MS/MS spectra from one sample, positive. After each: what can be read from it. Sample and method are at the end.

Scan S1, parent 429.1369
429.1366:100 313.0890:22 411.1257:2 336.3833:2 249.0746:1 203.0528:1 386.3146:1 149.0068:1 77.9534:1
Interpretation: Ion C17H26NaO11+, likely [M+Na]+ of C17H26O11; structure open. This ion alone may not settle the call. RT = 2.4 min.
Peak formulas, by exact mass: 429.1366 precursor; 411.1257 C17H24NaO10+; 313.0890 C12H18NaO8+; 249.0746 C11H14NaO5+; 203.0528 C6H12NaO6+

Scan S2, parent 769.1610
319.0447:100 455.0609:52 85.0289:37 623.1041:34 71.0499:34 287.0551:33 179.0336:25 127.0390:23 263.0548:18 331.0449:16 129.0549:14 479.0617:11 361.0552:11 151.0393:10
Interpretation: Ion C36H33O19+, likely [M+H]+ of C36H32O19; structure open. Class: Flavonoids. RT = 3.5 min.
Peak formulas, by exact mass: 623.1041 C30H23O15+; 479.0617 C24H15O11+; 455.0609 C22H15O11+; 361.0552 C17H13O9+; 331.0449 C16H11O8+; 319.0447 C15H11O8+; 287.0551 C15H11O6+; 263.0548 C13H11O6+; 179.0336 C9H7O4+; 151.0393 C8H7O3+; 129.0549 C6H9O3+; 127.0390 C6H7O3+; 85.0289 C4H5O2+; 71.0499 C4H7O+

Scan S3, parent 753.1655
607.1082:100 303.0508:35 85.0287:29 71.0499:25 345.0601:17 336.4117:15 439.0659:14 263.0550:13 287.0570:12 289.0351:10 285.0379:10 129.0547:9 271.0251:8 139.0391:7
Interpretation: Ion C36H33O18+, likely [M+H]+ of C36H32O18; structure open. Class: Flavonoids. RT = 3.5 min.
Peak formulas, by exact mass: 607.1082 C30H23O14+; 439.0659 C22H15O10+; 345.0601 C17H13O8+; 303.0508 C15H11O7+; 289.0351 C14H9O7+; 287.0570 C15H11O6+; 263.0550 C13H11O6+; 139.0391 C7H7O3+; 129.0547 C6H9O3+; 85.0287 C4H5O2+; 71.0499 C4H7O+

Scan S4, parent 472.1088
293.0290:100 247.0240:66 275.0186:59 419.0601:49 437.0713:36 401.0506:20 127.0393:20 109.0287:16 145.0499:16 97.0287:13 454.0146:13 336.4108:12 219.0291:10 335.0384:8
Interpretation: Ion formula probably C19H22NO13+. RT = 3.6 min.
Peak formulas, by exact mass: 437.0713 C19H17O12+; 419.0601 C19H15O11+; 401.0506 C19H13O10+; 293.0290 C13H9O8+; 275.0186 C13H7O7+; 247.0240 C12H7O6+; 219.0291 C11H7O5+; 145.0499 C6H9O4+; 127.0393 C6H7O3+; 109.0287 C6H5O2+; 97.0287 C5H5O2+

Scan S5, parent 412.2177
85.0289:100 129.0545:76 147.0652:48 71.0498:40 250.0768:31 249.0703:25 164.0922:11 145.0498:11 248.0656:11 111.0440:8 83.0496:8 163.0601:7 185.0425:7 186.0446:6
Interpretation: Ion C17H34NO10+, likely [M+NH4]+ of C17H30O10; structure open. RT = 3.7 min.
Peak formulas, by exact mass: 164.0922 C6H14NO4+; 163.0601 C6H11O5+; 147.0652 C6H11O4+; 145.0498 C6H9O4+; 129.0545 C6H9O3+; 111.0440 C6H7O2+; 85.0289 C4H5O2+; 83.0496 C5H7O+; 71.0498 C4H7O+
Candidates for C17H30O10 [M+NH4]+, with the chance of each: 0.11 C=C(C)CCOC1OC(COC2OC(C)C(O)C(O)C2O)C(O)C(O)C1O (in silico); 0.06 C=CC(C)(C)OC1OC(COC2OC(C)C(O)C(O)C2O)C(O)C(O)C1O; 0.04 C=C(C)CCOC1OC(CO)C(O)C(O)C1OC1OC(C)C(O)C(O)C1O (in silico); 0.79 not listed

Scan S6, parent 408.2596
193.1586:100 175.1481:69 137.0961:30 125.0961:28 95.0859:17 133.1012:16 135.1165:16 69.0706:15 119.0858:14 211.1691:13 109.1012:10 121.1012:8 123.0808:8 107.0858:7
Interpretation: Ion C19H38NO8+, likely [M+NH4]+ of C19H34O8; structure open. RT = 3.8 min.
Peak formulas, by exact mass: 211.1691 C13H23O2+; 193.1586 C13H21O+; 175.1481 C13H19+; 137.0961 C9H13O+; 135.1165 C10H15+; 133.1012 C10H13+; 125.0961 C8H13O+; 123.0808 C8H11O+; 121.1012 C9H13+; 119.0858 C9H11+; 109.1012 C8H13+; 107.0858 C8H11+; 95.0859 C7H11+; 69.0706 C5H9+

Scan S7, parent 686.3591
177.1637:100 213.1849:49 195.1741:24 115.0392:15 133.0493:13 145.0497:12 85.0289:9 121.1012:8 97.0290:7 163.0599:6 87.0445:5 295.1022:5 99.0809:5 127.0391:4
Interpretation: Ion C30H56NO16+, likely [M+NH4]+ of C30H52O16; structure open. Class: Prenol lipids. RT = 3.9 min.
Peak formulas, by exact mass: 295.1022 C11H19O9+; 213.1849 C13H25O2+; 195.1741 C13H23O+; 177.1637 C13H21+; 163.0599 C6H11O5+; 145.0497 C6H9O4+; 133.0493 C5H9O4+; 127.0391 C6H7O3+; 121.1012 C9H13+; 115.0392 C5H7O3+; 99.0809 C6H11O+; 97.0290 C5H5O2+; 87.0445 C4H7O2+; 85.0289 C4H5O2+

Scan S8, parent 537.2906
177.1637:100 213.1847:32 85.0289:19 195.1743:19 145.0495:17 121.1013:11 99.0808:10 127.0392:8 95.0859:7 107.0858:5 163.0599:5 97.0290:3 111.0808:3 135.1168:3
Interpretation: The ion is C25H45O12+. RT = 3.9 min.
Peak formulas, by exact mass: 213.1847 C13H25O2+; 195.1743 C13H23O+; 177.1637 C13H21+; 163.0599 C6H11O5+; 145.0495 C6H9O4+; 127.0392 C6H7O3+; 121.1013 C9H13+; 107.0858 C8H11+; 99.0808 C6H11O+; 95.0859 C7H11+; 85.0289 C4H5O2+

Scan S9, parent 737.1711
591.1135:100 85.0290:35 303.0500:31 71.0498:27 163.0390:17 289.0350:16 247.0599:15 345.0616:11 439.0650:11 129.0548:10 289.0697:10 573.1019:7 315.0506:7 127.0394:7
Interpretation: Ion C36H33O17+, likely [M+H]+ of C36H32O17; structure open. RT = 4.0 min.
Peak formulas, by exact mass: 591.1135 C30H23O13+; 573.1019 C30H21O12+; 439.0650 C22H15O10+; 345.0616 C17H13O8+; 315.0506 C16H11O7+; 303.0500 C15H11O7+; 289.0697 C15H13O6+; 289.0350 C14H9O7+; 247.0599 C13H11O5+; 163.0390 C9H7O3+; 129.0548 C6H9O3+; 127.0394 C6H7O3+; 85.0290 C4H5O2+; 71.0498 C4H7O+

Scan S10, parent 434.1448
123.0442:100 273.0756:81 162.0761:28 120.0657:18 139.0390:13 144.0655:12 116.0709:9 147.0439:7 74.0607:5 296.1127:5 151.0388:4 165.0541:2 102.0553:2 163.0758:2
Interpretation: Ion C21H24NO9+, likely [M+H]+ of C21H23NO9; structure open. RT = 4.2 min.
Peak formulas, by exact mass: 296.1127 C14H18NO6+; 273.0756 C15H13O5+; 162.0761 C6H12NO4+; 147.0439 C9H7O2+; 144.0655 C6H10NO3+; 139.0390 C7H7O3+; 123.0442 C7H7O2+; 120.0657 C4H10NO3+; 116.0709 C5H10NO2+; 74.0607 C3H8NO+

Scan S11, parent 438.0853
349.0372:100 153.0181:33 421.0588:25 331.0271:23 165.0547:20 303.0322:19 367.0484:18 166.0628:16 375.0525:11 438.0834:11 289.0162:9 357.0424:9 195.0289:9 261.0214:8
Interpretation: Ion formula probably C19H20NO9S+. RT = 4.2 min.
Peak formulas, by exact mass: 438.0834 precursor; 421.0588 C19H17O9S+; 375.0525 C18H15O7S+; 367.0484 C16H15O8S+; 357.0424 C18H13O6S+; 349.0372 C16H13O7S+; 331.0271 C16H11O6S+; 303.0322 C15H11O5S+; 289.0162 C14H9O5S+; 261.0214 C13H9O4S+; 195.0289 C9H7O5+; 166.0628 C9H10O3+•; 165.0547 C9H9O3+; 153.0181 C7H5O4+

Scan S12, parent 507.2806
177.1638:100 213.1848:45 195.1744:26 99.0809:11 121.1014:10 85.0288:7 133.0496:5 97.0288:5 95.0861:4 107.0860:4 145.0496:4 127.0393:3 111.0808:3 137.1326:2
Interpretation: The ion is C24H43O11+. Class: Prenol lipids. RT = 4.3 min.
Peak formulas, by exact mass: 213.1848 C13H25O2+; 195.1744 C13H23O+; 177.1638 C13H21+; 133.0496 C5H9O4+; 121.1014 C9H13+; 107.0860 C8H11+; 99.0809 C6H11O+; 97.0288 C5H5O2+; 95.0861 C7H11+; 85.0288 C4H5O2+

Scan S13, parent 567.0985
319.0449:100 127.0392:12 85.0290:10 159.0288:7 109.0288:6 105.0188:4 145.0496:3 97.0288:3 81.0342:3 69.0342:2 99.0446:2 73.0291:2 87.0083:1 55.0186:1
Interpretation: Ion C24H23O16+, likely [M+H]+ of C24H22O16; structure open. Class: Flavonoids. RT = 4.4 min.
Peak formulas, by exact mass: 319.0449 C15H11O8+; 159.0288 C6H7O5+; 127.0392 C6H7O3+; 109.0288 C6H5O2+; 85.0290 C4H5O2+
Candidates for C24H22O16 [M+H]+, with the chance of each: 0.05 O=C(O)CC(=O)OCC1OC(Oc2c(-c3ccc(O)c(O)c3)oc3c(O)c(O)cc(O)c3c2=O)C(O)C(O)C1O (in silico); 0.05 O=C(O)CC(=O)OCC1OC(Oc2c(-c3ccc(O)c(O)c3)oc3cc(O)c(O)c(O)c3c2=O)C(O)C(O)C1O (in silico); 0.90 not listed

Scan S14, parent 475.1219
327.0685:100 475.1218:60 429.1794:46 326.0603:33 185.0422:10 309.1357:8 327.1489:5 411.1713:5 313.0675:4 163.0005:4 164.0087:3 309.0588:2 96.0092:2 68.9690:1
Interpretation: Ion C21H24NaO11+, likely [M+Na]+ of C21H24O11; structure open. RT = 4.5 min.
Peak formulas, by exact mass: 475.1218 precursor; 327.0685 C12H16NaO9+; 326.0603 C12H15NaO9+•; 313.0675 C15H14NaO6+; 185.0422 C6H10NaO5+; 163.0005 C6H4NaO4+

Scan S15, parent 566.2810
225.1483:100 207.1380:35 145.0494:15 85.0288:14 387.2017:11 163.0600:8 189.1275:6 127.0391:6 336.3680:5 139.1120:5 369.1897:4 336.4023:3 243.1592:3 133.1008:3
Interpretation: Ion C25H44NO13+, likely [M+NH4]+ of C25H40O13; structure open. RT = 4.5 min.
Peak formulas, by exact mass: 387.2017 C19H31O8+; 225.1483 C13H21O3+; 207.1380 C13H19O2+; 189.1275 C13H17O+; 163.0600 C6H11O5+; 145.0494 C6H9O4+; 139.1120 C9H15O+; 127.0391 C6H7O3+; 85.0288 C4H5O2+

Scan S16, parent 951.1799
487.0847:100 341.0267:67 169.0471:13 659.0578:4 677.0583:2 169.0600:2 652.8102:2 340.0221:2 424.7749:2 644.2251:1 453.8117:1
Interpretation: The ion is C42H40NaO24+. Class: Flavonoids. RT = 4.5 min.
Peak formulas, by exact mass: 487.0847 C21H20NaO12+; 341.0267 C15H10NaO8+; 169.0471 C6H10NaO4+

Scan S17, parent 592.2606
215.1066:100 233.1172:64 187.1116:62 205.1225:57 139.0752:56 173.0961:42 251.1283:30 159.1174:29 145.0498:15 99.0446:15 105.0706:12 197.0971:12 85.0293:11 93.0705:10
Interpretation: The ion is C26H42NO14+. RT = 4.7 min.
Peak formulas, by exact mass: 251.1283 C14H19O4+; 233.1172 C14H17O3+; 215.1066 C14H15O2+; 205.1225 C13H17O2+; 197.0971 C14H13O+; 187.1116 C13H15O+; 173.0961 C12H13O+; 159.1174 C12H15+; 145.0498 C6H9O4+; 139.0752 C8H11O2+; 105.0706 C8H9+; 99.0446 C5H7O2+; 93.0705 C7H9+; 85.0293 C4H5O2+

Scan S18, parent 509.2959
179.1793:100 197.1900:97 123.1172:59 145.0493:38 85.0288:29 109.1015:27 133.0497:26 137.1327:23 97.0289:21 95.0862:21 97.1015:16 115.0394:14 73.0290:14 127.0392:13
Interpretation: Ion C24H45O11+, likely [M+H]+ of C24H44O11; structure open. RT = 4.8 min.
Peak formulas, by exact mass: 197.1900 C13H25O+; 179.1793 C13H23+; 145.0493 C6H9O4+; 137.1327 C10H17+; 133.0497 C5H9O4+; 127.0392 C6H7O3+; 123.1172 C9H15+; 115.0394 C5H7O3+; 109.1015 C8H13+; 97.1015 C7H13+; 97.0289 C5H5O2+; 95.0862 C7H11+; 85.0288 C4H5O2+; 73.0290 C3H5O2+

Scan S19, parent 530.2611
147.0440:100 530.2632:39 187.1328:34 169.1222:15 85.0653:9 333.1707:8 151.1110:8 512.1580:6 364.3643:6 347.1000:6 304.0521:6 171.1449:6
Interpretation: Ion C25H40NO11+, likely [M+NH4]+ of C25H36O11; structure open. RT = 5.2 min.
Peak formulas, by exact mass: 530.2632 precursor; 333.1707 C19H25O5+; 187.1328 C10H19O3+; 169.1222 C10H17O2+; 151.1110 C10H15O+; 147.0440 C9H7O2+; 85.0653 C5H9O+

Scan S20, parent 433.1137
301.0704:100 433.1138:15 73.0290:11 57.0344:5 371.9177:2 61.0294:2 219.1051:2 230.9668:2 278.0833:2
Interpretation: The ion is C21H21O10+. Class: Flavonoids. RT = 5.3 min.
Peak formulas, by exact mass: 433.1138 precursor; 301.0704 C16H13O6+; 73.0290 C3H5O2+; 57.0344 C3H5O+

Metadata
Species: Operculicarya decaryi
Mass spectrometer: Orbitrap Fusion
Material: leaf
Setting: botanical garden, adult live plants
Project: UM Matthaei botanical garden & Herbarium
